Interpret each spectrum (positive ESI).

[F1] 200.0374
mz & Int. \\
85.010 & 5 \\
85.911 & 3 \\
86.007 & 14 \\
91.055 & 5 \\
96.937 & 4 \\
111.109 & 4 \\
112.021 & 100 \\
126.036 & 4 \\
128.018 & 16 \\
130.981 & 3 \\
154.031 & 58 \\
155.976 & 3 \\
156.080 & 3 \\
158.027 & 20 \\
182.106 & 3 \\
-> Assigned ions: 154.031 C7H8NOS+, 112.021 C5H6NS+. Likely formula C8H9NO3S ([M+H]+, ion C8H10NO3S+). (p = 0.94). It comes off at 2.6 min.

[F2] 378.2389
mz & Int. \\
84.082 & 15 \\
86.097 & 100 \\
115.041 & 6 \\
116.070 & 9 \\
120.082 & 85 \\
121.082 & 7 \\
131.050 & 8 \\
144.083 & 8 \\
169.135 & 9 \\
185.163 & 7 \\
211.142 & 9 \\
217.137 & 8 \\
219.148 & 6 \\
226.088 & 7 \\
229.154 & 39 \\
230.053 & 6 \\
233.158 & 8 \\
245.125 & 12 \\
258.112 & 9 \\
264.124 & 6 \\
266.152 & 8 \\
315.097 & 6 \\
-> Peaks explained: 229.154 C11H21N2O3+, 116.070 C5H10NO2+, 86.097 C5H12N+. Likely formula C20H31N3O4 ([M+H]+, ion C20H32N3O4+). (p = 0.90). It comes off at 2.7 min.
Chance of each structure for C20H31N3O4 [M+H]+: 0.13 Leu-Val-Phe, CC(C)CC(N)C(=O)NC(C(=O)NC(Cc1ccccc1)C(=O)O)C(C)C; 0.06 Leu-Phe-Val, CC(C)CC(N)C(=O)NC(Cc1ccccc1)C(=O)NC(C(=O)O)C(C)C; 0.04 Phe-Leu-Val, CC(C)CC(NC(=O)C(N)Cc1ccccc1)C(=O)NC(C(=O)O)C(C)C; 0.04 Phe-Val-Ile, CCC(C)C(NC(=O)C(NC(=O)C(N)Cc1ccccc1)C(C)C)C(=O)O; 0.73 other

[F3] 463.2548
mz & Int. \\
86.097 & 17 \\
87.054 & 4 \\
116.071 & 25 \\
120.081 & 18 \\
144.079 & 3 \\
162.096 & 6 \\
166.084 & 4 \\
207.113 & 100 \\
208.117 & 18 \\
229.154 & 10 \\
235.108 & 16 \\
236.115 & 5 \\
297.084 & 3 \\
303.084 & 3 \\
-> Assigned ions: 207.113 C11H15N2O2+, 120.081 C8H10N+, 116.071 C5H10NO2+. Likely formula C23H34N4O6 ([M+H]+, ion C23H35N4O6+). (p = 0.94). It comes off at 2.8 min.
Chance of each structure for C23H34N4O6 [M+H]+: 0.07 CCC(C)C(NC(=O)C(Cc1ccccc1)NC(=O)C(N)CO)C(=O)N1CCCC1C(=O)O (in silico); 0.07 CC(C)CC(NC(=O)C(Cc1ccccc1)NC(=O)C(N)CO)C(=O)N1CCCC1C(=O)O (in silico); 0.86 other

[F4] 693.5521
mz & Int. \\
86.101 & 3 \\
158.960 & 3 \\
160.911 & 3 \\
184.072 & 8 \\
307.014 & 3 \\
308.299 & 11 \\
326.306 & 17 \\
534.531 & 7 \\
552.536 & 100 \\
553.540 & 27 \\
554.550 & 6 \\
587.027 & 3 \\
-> Main product ions: 554.550 C35H72NO3+, 552.536 C35H70NO3+, 326.306 C20H40NO2+. Composition C37H78N2O7P+; not identified further. Likely class: Organic phosphoric acids and derivatives. (p = 0.92). It comes off at 6.6 min.

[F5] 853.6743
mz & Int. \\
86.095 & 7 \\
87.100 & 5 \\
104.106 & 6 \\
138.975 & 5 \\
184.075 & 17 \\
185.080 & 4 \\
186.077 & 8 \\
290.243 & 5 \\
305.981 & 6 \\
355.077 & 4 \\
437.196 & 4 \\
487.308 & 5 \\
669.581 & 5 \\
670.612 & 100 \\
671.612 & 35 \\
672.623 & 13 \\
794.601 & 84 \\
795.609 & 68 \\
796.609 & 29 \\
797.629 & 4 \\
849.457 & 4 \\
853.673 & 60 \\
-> Fragments: 794.601 C44H86NNaO7P+, 672.623 C42H83NNaO3+, 184.075 C12H10NO+. Lipid SM 42:1;O3 (C47H95N2O7P, [M+Na]+); chains and positions are not fixed. (p = 0.90). It comes off at 6.8 min.

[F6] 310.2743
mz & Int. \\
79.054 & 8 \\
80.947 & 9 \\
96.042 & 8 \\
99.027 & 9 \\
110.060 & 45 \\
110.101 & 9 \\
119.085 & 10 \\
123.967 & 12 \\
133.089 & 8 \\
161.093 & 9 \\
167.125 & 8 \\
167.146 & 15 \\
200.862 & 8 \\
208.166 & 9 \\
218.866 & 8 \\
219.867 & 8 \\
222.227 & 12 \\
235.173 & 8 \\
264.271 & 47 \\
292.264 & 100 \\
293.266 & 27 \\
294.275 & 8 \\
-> Fragments: 292.264 C19H34NO+, 119.085 C9H11+, 110.060 C6H8NO+, 79.054 C6H7+. Composition C19H36NO2+; not identified further. (p = 0.99). It comes off at 6.7 min.

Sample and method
Source given for the study: multiple bacteria species
Instrument: maXis
Sample: medium: fecal culture medium with bile salts; strain: Bacteroides sp. 4_1_36; time: 72 h anaerobic incubation; material: bacterial culture; method: polar C18 reverse phase, positive ESI, maXis Q-ToF; extract: methanol
Dataset: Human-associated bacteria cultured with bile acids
